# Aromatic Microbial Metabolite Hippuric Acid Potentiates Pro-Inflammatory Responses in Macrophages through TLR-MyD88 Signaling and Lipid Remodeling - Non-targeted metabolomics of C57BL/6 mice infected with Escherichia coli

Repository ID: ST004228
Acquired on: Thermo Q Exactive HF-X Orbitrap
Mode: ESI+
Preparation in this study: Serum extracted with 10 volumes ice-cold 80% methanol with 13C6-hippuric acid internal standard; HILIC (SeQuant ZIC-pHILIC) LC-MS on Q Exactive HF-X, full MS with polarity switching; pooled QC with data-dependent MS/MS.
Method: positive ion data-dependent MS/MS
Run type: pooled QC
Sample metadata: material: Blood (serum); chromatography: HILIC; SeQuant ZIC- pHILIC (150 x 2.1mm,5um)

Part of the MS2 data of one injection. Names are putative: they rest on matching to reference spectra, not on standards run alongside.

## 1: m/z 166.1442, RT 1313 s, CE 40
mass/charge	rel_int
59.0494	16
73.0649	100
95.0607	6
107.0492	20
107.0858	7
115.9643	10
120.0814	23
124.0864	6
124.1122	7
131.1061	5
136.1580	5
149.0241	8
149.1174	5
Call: Ion C7H20NO3+, likely [M+NH4]+ of C7H16O3; structure open. Confidence 0.93.
Chance of each structure for C7H16O3 [M+NH4]+: 1-(1-methoxypropan-2-yloxy)propan-2-ol, COCC(C)OCC(C)O (0.14); 1-(2-methoxypropoxy)propan-2-ol, COC(C)COCC(C)O (0.04); 2-(1-methoxypropan-2-yloxy)propan-1-ol, COCC(C)OC(C)CO (0.04); 1-ethoxy-2-(2-methoxyethoxy)ethane, CCOCCOCCOC (0.03); none of these (0.75)
Peaks: 59.0494 C3H7O+; 73.0649 C4H9O+ (C3H11NO2 lost); 131.1061 C7H15O2+ (H2O + NH3 lost); 149.1174 C7H17O3+ (NH3 lost)

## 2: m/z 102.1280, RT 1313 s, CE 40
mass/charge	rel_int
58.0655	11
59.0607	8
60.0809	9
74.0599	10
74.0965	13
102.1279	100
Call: Ion formula C6H16N+; adduct and structure open. Class: Organonitrogen compounds. Confidence 1.00.
Peaks: 58.0655 C3H8N+ (C3H8 lost); 60.0809 C3H10N+ (C3H6 lost); 74.0965 C4H12N+ (C2H4 lost); 102.1279 C6H16N+ (precursor)

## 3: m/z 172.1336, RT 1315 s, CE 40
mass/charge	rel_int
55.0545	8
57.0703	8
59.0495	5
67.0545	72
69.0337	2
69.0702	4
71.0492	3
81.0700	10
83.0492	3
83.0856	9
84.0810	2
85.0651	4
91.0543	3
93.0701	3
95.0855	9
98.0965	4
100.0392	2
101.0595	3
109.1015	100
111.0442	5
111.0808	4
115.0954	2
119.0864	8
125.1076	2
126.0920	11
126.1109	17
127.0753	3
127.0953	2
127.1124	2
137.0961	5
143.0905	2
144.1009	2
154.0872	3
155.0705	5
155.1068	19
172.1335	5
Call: Ion formula C9H18NO2+; adduct and structure open. Confidence 1.00.
Peaks: 55.0545 C4H7+; 57.0703 C4H9+; 59.0495 C3H7O+; 67.0545 C5H7+; 69.0702 C5H9+; 81.0700 C6H9+ (C3H9NO2 lost); 83.0856 C6H11+ (C3H7NO2 lost); 95.0855 C7H11+ (C2H7NO2 lost); 109.1015 C8H13+ (CH5NO2 lost); 111.0808 C7H11O+ (C2H7NO lost); 119.0864 C9H11+ (2 H2O + NH3 lost); 137.0961 C9H13O+ (H2O + NH3 lost); 155.1068 C9H15O2+ (NH3 lost); 172.1335 C9H18NO2+ (precursor)

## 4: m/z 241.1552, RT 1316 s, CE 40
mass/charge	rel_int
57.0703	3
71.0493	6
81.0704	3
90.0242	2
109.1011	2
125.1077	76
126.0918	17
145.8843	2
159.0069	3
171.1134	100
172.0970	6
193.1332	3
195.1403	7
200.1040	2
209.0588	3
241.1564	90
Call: Ion formula C12H21N2O3+; adduct and structure open. Class: Carboxylic acids and derivatives. Confidence 0.91.
Peaks: 71.0493 C4H7O+; 125.1077 C7H13N2+; 126.0918 C7H12NO+; 171.1134 C8H15N2O2+ (C4H6O lost); 172.0970 C8H14NO3+ (C4H7N lost); 241.1564 C12H21N2O3+ (precursor)

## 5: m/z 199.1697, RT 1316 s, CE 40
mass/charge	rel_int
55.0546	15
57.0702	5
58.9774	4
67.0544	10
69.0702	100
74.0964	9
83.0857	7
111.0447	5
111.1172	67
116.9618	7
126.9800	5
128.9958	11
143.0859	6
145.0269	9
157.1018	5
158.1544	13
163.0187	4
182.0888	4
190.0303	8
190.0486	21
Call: Ion formula C12H23O2+; adduct and structure open. Confidence 1.00.
Peaks: 55.0546 C4H7+; 57.0702 C4H9+; 67.0544 C5H7+; 69.0702 C5H9+; 83.0857 C6H11+; 111.1172 C8H15+ (C4H8O2 lost)

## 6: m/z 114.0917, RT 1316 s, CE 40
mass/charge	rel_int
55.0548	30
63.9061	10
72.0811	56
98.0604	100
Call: Ion formula C6H12NO+; adduct and structure open. Confidence 0.97.
Chance of each structure for C6H11NO [M+H]+: N-acetylpyrrolidine, CC(=O)N1CCCC1 (0.30); 1-(2,3-dimethylaziridin-1-yl)ethanone, CC(=O)N1C(C)C1C (0.18); 3,5-dimethyl-2-methylidene-1,3-oxazolidine, C=C1OC(C)CN1C (0.04); none of these (0.48)
Peaks: 55.0548 C4H7+ (C2H5NO lost); 72.0811 C4H10N+ (C2H2O lost); 98.0604 C5H8NO+ (CH4 lost)

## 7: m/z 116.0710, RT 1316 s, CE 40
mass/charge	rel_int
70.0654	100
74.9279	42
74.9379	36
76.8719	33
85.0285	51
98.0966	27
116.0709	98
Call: Ion C5H10NO2+, likely [M+H]+ of C5H9NO2; structure open. Confidence 0.91.
Peaks: 70.0654 C4H8N+ (CH2O2 lost); 85.0285 C4H5O2+ (CH5N lost); 116.0709 C5H10NO2+ (precursor)

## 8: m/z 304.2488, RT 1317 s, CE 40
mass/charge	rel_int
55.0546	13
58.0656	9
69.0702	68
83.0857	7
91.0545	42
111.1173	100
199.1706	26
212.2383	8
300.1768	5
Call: Ion formula C16H34NO4+; adduct and structure open. Class: Carboxylic acids and derivatives. Confidence 0.99.
Peaks: 55.0546 C4H7+; 69.0702 C5H9+; 83.0857 C6H11+; 91.0545 C7H7+; 111.1173 C8H15+; 199.1706 C12H23O2+; 212.2383 C14H30N+ (C2H4O4 lost)

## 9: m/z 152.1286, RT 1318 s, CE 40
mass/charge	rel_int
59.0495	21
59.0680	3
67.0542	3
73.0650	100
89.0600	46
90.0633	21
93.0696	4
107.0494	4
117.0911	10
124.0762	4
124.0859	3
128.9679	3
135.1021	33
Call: Ion C6H18NO3+, likely [M+NH4]+ of C6H14O3; structure open. Class: Organooxygen compounds. Confidence 0.96.
Chance of each structure for C6H14O3 [M+NH4]+: 2-(2-Ethoxyethoxy)ethanol, CCOCCOCCO (0.60); none of these (0.40)
Peaks: 59.0495 C3H7O+ (C3H11NO2 lost); 73.0650 C4H9O+ (C2H9NO2 lost); 89.0600 C4H9O2+ (C2H9NO lost); 117.0911 C6H13O2+ (H2O + NH3 lost); 135.1021 C6H15O3+ (NH3 lost)

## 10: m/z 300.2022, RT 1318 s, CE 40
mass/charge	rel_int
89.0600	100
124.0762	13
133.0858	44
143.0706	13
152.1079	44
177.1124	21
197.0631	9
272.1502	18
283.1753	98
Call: Ion formula C12H30NO7+; adduct and structure open. Confidence 0.99.
Peaks: 89.0600 C4H9O2+; 133.0858 C6H13O3+; 143.0706 C7H11O3+; 152.1079 C9H14NO+; 283.1753 C12H27O7+ (NH3 lost)

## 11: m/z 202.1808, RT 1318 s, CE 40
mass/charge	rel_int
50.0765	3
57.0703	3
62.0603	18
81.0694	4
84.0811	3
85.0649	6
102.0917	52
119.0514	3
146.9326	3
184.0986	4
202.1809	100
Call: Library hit: 4-Hydroxy-1-(2-hydroxyethyl)-2,2,6,6-tetramethylpiperidine; C11H23NO2; [M+H]+; CC1(C)CC(O)CC(C)(C)N1CCO.
Peaks: 57.0703 C4H9+; 62.0603 C2H8NO+; 81.0694 C6H9+; 84.0811 C5H10N+ tetrahydropyridinium (piperidine type); 85.0649 C5H9O+; 102.0917 C5H12NO+; 202.1809 C11H24NO2+ (precursor)

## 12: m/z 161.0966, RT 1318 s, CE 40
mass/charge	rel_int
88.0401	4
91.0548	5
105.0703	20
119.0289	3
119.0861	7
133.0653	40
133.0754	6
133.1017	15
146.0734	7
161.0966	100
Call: Ion formula C11H13O+; adduct and structure open. Confidence 1.00.
Peaks: 91.0548 C7H7+ (C4H6O lost); 105.0703 C8H9+ (C3H4O lost); 119.0861 C9H11+ (C2H2O lost); 133.0653 C9H9O+ (C2H4 lost); 133.1017 C10H13+ (CO lost); 146.0734 C10H10O+•; 161.0966 C11H13O+ (precursor)

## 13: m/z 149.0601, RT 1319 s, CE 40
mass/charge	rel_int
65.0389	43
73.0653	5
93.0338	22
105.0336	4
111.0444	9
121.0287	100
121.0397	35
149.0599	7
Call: Ion formula C9H9O2+; adduct and structure open. Confidence 1.00.
Chance of each structure for C9H10O3 [M+H-H2O]+: Ethyl salicylate, CCOC(=O)c1ccccc1O (0.11); 2-Ethoxybenzoic acid, CCOc1ccccc1C(=O)O (0.03); none of these (0.86)
Peaks: 65.0389 C5H5+ (C4H4O2 lost); 93.0338 C6H5O+ (C3H4O lost); 111.0444 C6H7O2+ (C3H2 lost); 121.0287 C7H5O2+ (C2H4 lost); 149.0599 C9H9O2+ (precursor)

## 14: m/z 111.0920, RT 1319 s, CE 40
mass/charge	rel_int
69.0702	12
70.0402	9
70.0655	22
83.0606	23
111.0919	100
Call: Ion formula C6H11N2+; adduct and structure open. Confidence 1.00.
Peaks: 69.0702 C5H9+ (CH2N2 lost); 70.0655 C4H8N+ (C2H3N lost); 83.0606 C4H7N2+ (C2H4 lost); 111.0919 C6H11N2+ (precursor)

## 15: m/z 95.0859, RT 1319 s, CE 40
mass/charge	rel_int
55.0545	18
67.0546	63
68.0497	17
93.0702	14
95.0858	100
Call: Ion formula C7H11+; adduct and structure open. Confidence 0.99.
Peaks: 55.0545 C4H7+ (C3H4 lost); 67.0546 C5H7+ (C2H4 lost); 95.0858 C7H11+ (precursor)

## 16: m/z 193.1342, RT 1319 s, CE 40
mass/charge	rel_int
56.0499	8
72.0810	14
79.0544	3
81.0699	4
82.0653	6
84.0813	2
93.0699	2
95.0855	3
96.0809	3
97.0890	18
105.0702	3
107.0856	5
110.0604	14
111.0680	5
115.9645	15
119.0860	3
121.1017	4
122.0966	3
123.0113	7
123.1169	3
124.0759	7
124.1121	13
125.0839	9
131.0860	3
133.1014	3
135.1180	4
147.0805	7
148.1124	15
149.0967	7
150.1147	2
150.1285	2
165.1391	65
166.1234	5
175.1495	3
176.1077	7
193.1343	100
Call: Ion formula C11H17N2O+; adduct and structure open. Confidence 0.94.
Peaks: 56.0499 C3H6N+; 72.0810 C4H10N+; 79.0544 C6H7+; 81.0699 C6H9+; 82.0653 C5H8N+; 95.0855 C7H11+ (C4H6N2O lost); 96.0809 C6H10N+ (C5H7NO lost); 105.0702 C8H9+ (C3H8N2O lost); 107.0856 C8H11+ (C3H6N2O lost); 110.0604 C6H8NO+ (C5H9N lost); 119.0860 C9H11+ (C2H6N2O lost); 121.1017 C9H13+ (C2H4N2O lost); 122.0966 C8H12N+ (C3H5NO lost); 123.1169 C9H15+ (C2H2N2O lost); 124.0759 C7H10NO+ (C4H7N lost); 124.1121 C8H14N+ (C3H3NO lost); 133.1014 C10H13+ (CH4N2O lost); 135.1180 C10H15+ (CH2N2O lost); 147.0805 C10H11O+ (CH6N2 lost); 148.1124 C10H14N+ (CH3NO lost); 149.0967 C10H13O+ (CH4N2 lost); 165.1391 C10H17N2+ (CO lost); 166.1234 C10H16NO+ (HCN lost); 176.1077 C11H14NO+ (NH3 lost); 193.1343 C11H17N2O+ (precursor)

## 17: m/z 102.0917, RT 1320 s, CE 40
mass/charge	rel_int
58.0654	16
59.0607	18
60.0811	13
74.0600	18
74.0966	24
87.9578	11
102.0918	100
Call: Ion formula C5H12NO+; adduct and structure open. Confidence 1.00.
Peaks: 58.0654 C3H8N+ (C2H4O lost); 60.0811 C3H10N+ (C2H2O lost); 74.0600 C3H8NO+ (C2H4 lost); 74.0966 C4H12N+ (CO lost); 102.0918 C5H12NO+ (precursor)

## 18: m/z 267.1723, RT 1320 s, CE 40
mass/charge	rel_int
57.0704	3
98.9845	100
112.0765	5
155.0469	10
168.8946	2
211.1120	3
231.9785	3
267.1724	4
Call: C12H27O4P, seen as [M+H]+; assigned to Tributyl phosphate, CCCCOP(=O)(OCCCC)OCCCC. Class: Organic phosphoric acids and derivatives. Confidence 0.91.
Chance of each structure for C12H27O4P [M+H]+: Tributyl phosphate, CCCCOP(=O)(OCCCC)OCCCC (0.91); none of these (0.09)
Peaks: 98.9845 H4O4P+; 155.0469 C4H12O4P+; 267.1724 C12H28O4P+ (precursor)
